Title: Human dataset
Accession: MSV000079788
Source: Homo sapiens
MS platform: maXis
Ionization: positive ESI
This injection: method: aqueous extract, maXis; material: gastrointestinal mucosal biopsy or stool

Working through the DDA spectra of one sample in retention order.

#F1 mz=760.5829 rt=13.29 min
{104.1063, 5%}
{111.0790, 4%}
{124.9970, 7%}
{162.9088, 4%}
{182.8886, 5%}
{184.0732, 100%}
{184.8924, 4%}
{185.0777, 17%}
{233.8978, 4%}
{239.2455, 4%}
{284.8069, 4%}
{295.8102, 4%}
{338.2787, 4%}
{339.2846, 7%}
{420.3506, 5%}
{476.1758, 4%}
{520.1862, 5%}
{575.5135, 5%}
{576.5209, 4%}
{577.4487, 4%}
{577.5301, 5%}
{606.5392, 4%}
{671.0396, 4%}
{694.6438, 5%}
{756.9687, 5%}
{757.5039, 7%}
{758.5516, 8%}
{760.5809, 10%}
Fragments: 338.2787 C17H41NO3P+, 184.0732 C5H15NO4P+, 111.0790 C7H11O+, 104.1063 C5H14NO+. PC 34:1, C42H82NO8P, [M+H]+; phosphatidylcholine by its class-specific fragments.

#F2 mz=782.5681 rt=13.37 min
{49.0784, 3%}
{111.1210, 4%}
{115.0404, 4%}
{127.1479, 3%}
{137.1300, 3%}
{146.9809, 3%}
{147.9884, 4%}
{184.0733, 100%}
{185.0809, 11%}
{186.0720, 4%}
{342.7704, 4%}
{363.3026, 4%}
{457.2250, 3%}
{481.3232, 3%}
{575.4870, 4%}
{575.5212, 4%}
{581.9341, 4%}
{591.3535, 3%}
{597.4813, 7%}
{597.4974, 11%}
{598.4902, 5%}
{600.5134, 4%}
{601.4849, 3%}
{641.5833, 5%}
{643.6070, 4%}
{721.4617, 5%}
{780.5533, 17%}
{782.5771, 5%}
The ion is C42H82NNaO8P+. Class: Glycerophospholipids. This ion alone may not settle the call. Confidence 0.92.

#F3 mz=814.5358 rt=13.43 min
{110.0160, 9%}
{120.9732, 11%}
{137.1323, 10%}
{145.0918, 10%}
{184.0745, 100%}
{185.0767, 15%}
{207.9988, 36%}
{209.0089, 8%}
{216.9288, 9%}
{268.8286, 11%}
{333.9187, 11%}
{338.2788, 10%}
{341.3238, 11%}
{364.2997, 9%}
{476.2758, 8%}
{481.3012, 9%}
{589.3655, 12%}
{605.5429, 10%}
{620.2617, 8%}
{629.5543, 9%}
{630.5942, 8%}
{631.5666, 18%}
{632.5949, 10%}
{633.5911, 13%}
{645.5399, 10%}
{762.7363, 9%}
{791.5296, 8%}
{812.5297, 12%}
The ion is C45H78NNaO8P+. Class: Glycerophospholipids. This ion alone may not settle the call. Confidence 0.91.

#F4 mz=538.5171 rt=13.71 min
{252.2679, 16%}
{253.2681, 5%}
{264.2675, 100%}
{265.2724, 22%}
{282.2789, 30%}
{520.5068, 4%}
Fragment formulas: 520.5068 C34H66NO2+, 282.2789 C18H36NO+, 264.2675 C18H34N+, 252.2679 C17H34N+. ceramide; Cer 18:1;O2/16:0; C34H67NO3; [M+H]+.
